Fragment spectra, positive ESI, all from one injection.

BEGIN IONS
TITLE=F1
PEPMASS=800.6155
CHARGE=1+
86.097 3
184.073 100 C5H15NO4P+
END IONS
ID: The ion is C45H87NO8P+. Class: Glycerophospholipids. (p = 1.00).

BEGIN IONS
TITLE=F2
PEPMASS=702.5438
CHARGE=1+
69.070 3
81.070 5 C6H9+
83.086 5 C6H11+
95.086 4 C7H11+
121.101 4
311.258 60 C19H35O3+
313.274 3
339.289 100 C21H39O3+
364.260 21 C18H39NO4P+
392.292 17 C20H43NO4P+
END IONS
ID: Likely formula C39H76NO7P ([M+H]+, ion C39H77NO7P+). (p = 0.97).

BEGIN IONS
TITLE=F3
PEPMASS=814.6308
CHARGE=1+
86.096 2
184.073 100 C5H15NO4P+
814.631 3 C46H89NO8P+ (precursor)
END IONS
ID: Lipid PC 38:2 (C46H88NO8P, [M+H]+); chains and positions are not fixed. (p = 0.95).

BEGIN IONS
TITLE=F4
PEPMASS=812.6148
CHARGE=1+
86.096 3
184.073 100 C5H15NO4P+
812.608 4 C46H87NO8P+ (precursor)
END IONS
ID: Lipid: PC 38:3 (C46H86NO8P, [M+H]+).

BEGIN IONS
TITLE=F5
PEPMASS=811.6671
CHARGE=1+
86.096 3
146.982 5
184.073 100 C5H15NO4P+
628.534 4
752.526 2
END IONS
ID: Lipid SM 42:3;O2 (C47H91N2O6P, [M+H]+); chains and positions are not fixed. (p = 0.99).

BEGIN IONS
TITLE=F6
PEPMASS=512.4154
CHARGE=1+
59.061 22
89.060 97 C4H9O2+
133.086 100 C6H13O3+
138.055 43
168.066 13 C8H10NO3+
177.112 14 C8H17O4+
226.859 11
256.264 15 C16H34NO+
283.263 23
327.202 92 C14H31O8+ (loss of C12H27N)
END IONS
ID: The ion is C26H58NO8+. Class: Organooxygen compounds. (p = 0.99).

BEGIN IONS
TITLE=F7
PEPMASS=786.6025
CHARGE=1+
184.073 100 C5H15NO4P+
185.077 8
END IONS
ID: The ion is C44H85NO8P+. Class: Glycerophospholipids. (p = 1.00).

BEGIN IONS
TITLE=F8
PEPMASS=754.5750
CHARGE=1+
57.034 10 C3H5O+
57.070 19 C4H9+
71.086 21 C5H11+
85.101 14 C6H13+
264.268 13 C18H34N+
365.305 100 C23H41O3+
390.276 21 C20H41NO4P+
468.695 12
494.694 11
613.551 54
END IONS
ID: Lipid PE O-38:4 (C43H80NO7P, [M+H]+); chains and positions are not fixed. (p = 0.92).

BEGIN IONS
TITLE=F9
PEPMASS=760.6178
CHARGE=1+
184.073 100 C5H15NO4P+
185.077 5
END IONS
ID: Lipid PC O-35:1 (C43H86NO7P, [M+H]+); chains and positions are not fixed. (p = 0.93).

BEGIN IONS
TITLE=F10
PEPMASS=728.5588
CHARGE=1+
69.070 9 C5H9+
81.070 9 C6H9+
83.086 10 C6H11+
95.086 15 C7H11+
337.274 100 C21H37O3+
339.290 62 C21H39O3+
364.261 23 C18H39NO4P+
365.305 92 C23H41O3+
390.276 8 C20H41NO4P+
392.291 25 C20H43NO4P+
END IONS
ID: The ion is C41H79NO7P+. (p = 0.99).

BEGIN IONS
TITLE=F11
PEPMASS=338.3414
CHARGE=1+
81.070 15 C6H9+
83.086 25 C6H11+
95.085 15 C7H11+
97.101 22 C7H13+
111.117 17 C8H15+
135.117 16 C10H15+
149.133 17 C11H17+ (loss of C11H27NO)
303.304 38 C22H39+ (loss of H2O + NH3)
321.315 46 C22H41O+ (loss of NH3)
338.341 100 C22H44NO+ (precursor)
END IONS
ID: C22H43NO, seen as [M+H]+: FA 22:1 amide. Double-bond position and branching are not determined. Compound class: fatty acid amide.

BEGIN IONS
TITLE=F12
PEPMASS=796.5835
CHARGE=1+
71.085 2
81.070 4
91.054 2
95.086 3
97.101 3
109.101 3
133.101 3
184.073 75 C5H15NO4P+
367.321 2
655.566 100 C43H75O4+ (loss of C2H8NO4P)
END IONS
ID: The ion is C45H83NO8P+. Class: Glycerophospholipids. (p = 0.99).

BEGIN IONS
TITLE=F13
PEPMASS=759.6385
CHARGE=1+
86.096 3
184.073 100 C5H15NO4P+
185.077 4
END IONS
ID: Lipid SM 38:1;O2 (C43H87N2O6P, [M+H]+); chains and positions are not fixed. (p = 1.00).

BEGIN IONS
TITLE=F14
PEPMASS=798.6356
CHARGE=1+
106.937 2
184.073 100 C5H15NO4P+
348.769 2
415.699 3
594.368 3
656.565 3
657.571 16
END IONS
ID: [M+H]+ of PC O-38:3, C46H88NO7P (rule-based lipid annotation).

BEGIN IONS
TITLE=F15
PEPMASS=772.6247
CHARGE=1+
81.070 4
95.085 2
184.073 100 C5H15NO4P+
341.305 10 C21H41O3+
342.308 16
343.311 9
630.552 8
631.556 42
END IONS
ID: [M+H]+ of PC O-36:2, C44H86NO7P (rule-based lipid annotation).

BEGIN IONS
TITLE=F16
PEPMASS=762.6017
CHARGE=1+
184.073 100 C5H15NO4P+
END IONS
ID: Likely formula C42H84NO8P ([M+H]+, ion C42H85NO8P+). Class: Glycerophospholipids. (p = 1.00).

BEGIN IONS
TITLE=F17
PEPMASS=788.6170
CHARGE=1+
86.096 2
184.073 100 C5H15NO4P+
788.616 3 C44H87NO8P+ (precursor)
END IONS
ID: Lipid PC 36:1 (C44H86NO8P, [M+H]+); chains and positions are not fixed. (p = 0.97).

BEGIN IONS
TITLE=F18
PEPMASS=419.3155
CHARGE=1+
57.070 43 C4H9+
60.953 3
71.086 96 C5H11+
85.101 59 C6H13+
111.887 3
127.148 4 C9H19+
149.023 100 C8H5O3+
211.187 4
247.164 4
249.850 4
END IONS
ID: Best formula C26H42O4 as [M+H]+; not identified further.

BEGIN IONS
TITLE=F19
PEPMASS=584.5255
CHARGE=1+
93.045 5
97.101 5 C7H13+
286.006 7
311.258 52 C19H35O3+
313.273 100 C19H37O3+
423.991 6
452.099 6
506.040 6
538.248 6
549.486 32 C35H65O4+ (loss of H2O + NH3)
END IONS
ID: DG 16:0_16:1, C35H66O5, [M+NH4]+; diacylglycerol by its class-specific fragments. Chain lengths come from the fragments; sn-positions and double-bond positions are open.

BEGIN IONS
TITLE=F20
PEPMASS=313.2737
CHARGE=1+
57.070 6 C4H9+
71.086 8 C5H11+
81.070 4 C6H9+
83.086 5 C6H11+
85.101 5 C6H13+
127.890 4
257.248 6 C16H33O2+ (loss of C3H4O)
260.851 5
310.857 4
313.273 100 C19H37O3+ (precursor)
END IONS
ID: The ion is C19H37O3+. Possibly formed in the source. (p = 1.00).

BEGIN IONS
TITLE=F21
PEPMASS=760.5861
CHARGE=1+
86.096 2
184.073 100 C5H15NO4P+
END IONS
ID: Likely formula C42H82NO8P ([M+H]+, ion C42H83NO8P+). Class: Glycerophospholipids. (p = 0.95).

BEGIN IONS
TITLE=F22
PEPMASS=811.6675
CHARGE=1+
86.096 2
184.073 100 C5H15NO4P+
END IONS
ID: Fragments are those of a sphingomyelin. Mass fits SM 42:3;O2, C47H91N2O6P, as [M+H]+.

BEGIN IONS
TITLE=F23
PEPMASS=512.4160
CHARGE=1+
57.070 9 C4H9+
89.060 67 C4H9O2+
92.068 9
133.086 100 C6H13O3+
177.112 39 C8H17O4+
256.263 35 C16H34NO+
283.261 14
327.200 85
END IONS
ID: The ion is C26H58NO8+. Class: Organooxygen compounds. (p = 0.99).

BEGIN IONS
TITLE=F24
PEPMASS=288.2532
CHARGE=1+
88.076 47 C4H10NO+
106.086 100 C4H12NO2+ (loss of C12H22O)
227.200 16 C14H27O2+ (loss of C2H7NO)
270.244 2
288.254 24 C16H34NO3+ (precursor)
END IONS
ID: Lauryl diethanolamide, CCCCCCCCCCCC(=O)N(CCO)CCO or a close isomer (C16H33NO3, [M+H]+). Class: Fatty Acyls. (p = 0.99).
Structure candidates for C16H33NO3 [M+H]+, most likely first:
Lauryl diethanolamide, CCCCCCCCCCCC(=O)N(CCO)CCO 0.16
something else 0.84

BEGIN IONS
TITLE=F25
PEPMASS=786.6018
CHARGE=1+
184.073 100 C5H15NO4P+
185.077 6
END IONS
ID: The ion is C44H85NO8P+. (p = 1.00).

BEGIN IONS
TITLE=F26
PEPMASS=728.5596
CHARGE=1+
83.085 8 C6H11+
95.086 10 C7H11+
109.101 9 C8H13+
123.117 9 C9H15+
245.226 9 C18H29+
337.274 100 C21H37O3+
339.288 32 C21H39O3+
364.260 9 C18H39NO4P+
365.306 54 C23H41O3+
392.291 40 C20H43NO4P+
END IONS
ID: The ion is C41H79NO7P+. (p = 0.99).

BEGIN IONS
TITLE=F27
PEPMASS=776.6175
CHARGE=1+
184.073 100 C5H15NO4P+
776.618 2 C43H87NO8P+ (precursor)
END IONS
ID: Lipid PC 35:0 (C43H86NO8P, [M+H]+); chains and positions are not fixed. (p = 1.00).

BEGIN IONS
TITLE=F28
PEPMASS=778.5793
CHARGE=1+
59.049 6 C3H7O+
107.086 6 C8H11+
116.143 70 C7H18N+
184.073 100 C5H15NO4P+
185.077 10
186.078 6
220.798 5
320.928 6
387.288 68 C25H39O3+
392.291 25 C20H43NO4P+
END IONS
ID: The ion is C45H81NO7P+. Class: Glycerophospholipids. (p = 0.97).

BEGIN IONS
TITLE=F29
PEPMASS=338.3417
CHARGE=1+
57.070 12 C4H9+
83.086 18 C6H11+
95.086 14 C7H11+
97.101 25 C7H13+
111.117 16 C8H15+
135.117 13 C10H15+
149.132 12 C11H17+ (loss of C11H27NO)
303.304 28 C22H39+ (loss of H2O + NH3)
321.315 33 C22H41O+ (loss of NH3)
338.341 100 C22H44NO+ (precursor)
END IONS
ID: [M+H]+ of FA 22:1 amide, C22H43NO; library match, given at the level the spectrum supports.

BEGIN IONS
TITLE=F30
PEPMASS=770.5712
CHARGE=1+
59.049 7 C3H7O+
88.112 8 C5H14N+
109.101 7 C8H13+
164.007 7
184.073 25 C5H15NO4P+
197.107 6
341.305 69 C21H41O3+
425.032 6
629.552 100 C41H73O4+ (loss of C2H8NO4P)
699.879 7
END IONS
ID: The ion is C43H81NO8P+. Class: Glycerophospholipids. (p = 1.00).

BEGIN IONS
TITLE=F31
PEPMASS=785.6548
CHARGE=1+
184.073 100 C5H15NO4P+
END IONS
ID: Fragments are those of a sphingomyelin. Mass fits SM 40:2;O2, C45H89N2O6P, as [M+H]+.

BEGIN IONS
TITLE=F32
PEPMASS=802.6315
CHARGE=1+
184.073 100 C5H15NO4P+
END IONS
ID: PC 37:1, C45H88NO8P, [M+H]+; phosphatidylcholine by its class-specific fragments.

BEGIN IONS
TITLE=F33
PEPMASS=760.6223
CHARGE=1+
184.073 100 C5H15NO4P+
END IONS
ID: Lipid PC O-35:1 (C43H86NO7P, [M+H]+); chains and positions are not fixed. (p = 0.93).

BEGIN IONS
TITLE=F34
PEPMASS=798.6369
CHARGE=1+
86.096 2
184.073 100 C5H15NO4P+
END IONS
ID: ether phosphatidylcholine; PC O-38:3; C46H88NO7P; [M+H]+.

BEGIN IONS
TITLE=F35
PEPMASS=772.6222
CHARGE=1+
83.086 2
95.085 6 C7H11+
121.102 2
184.073 64 C5H15NO4P+
265.253 2
293.284 4
631.566 100 C41H75O4+ (loss of C3H12NO3P)
632.568 2
END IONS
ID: ether phosphatidylcholine; PC O-36:2; C44H86NO7P; [M+H]+.

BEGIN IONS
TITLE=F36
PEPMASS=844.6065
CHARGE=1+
81.957 11
95.086 14 C7H11+
207.912 11
460.054 13
659.593 100
END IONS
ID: Level 3: PS 40:2 | C46H86NO10P | [M+H]+.

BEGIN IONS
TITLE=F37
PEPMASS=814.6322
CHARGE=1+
86.096 2
184.073 100 C5H15NO4P+
814.633 3 C46H89NO8P+ (precursor)
END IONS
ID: Lipid PC 38:2 (C46H88NO8P, [M+H]+); chains and positions are not fixed. (p = 0.96).

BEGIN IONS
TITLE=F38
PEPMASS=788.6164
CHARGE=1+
184.073 100 C5H15NO4P+
788.617 3 C44H87NO8P+ (precursor)
END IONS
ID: Likely formula C44H86NO8P ([M+H]+, ion C44H87NO8P+). Class: Glycerophospholipids. (p = 0.99).

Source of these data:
Species: Homo sapiens
Mass spectrometer: Thermo Q Exactive Orbitrap
Run details: genotype: wild type control; material: prostate cancer cells; extract: butanol-methanol 1:1; strain: 22Rv1; condition: 22rv1_CTL; chromatography: Reversed phase; Acquity CSH C18 (100 x 2.1mm, 1.7um)
Data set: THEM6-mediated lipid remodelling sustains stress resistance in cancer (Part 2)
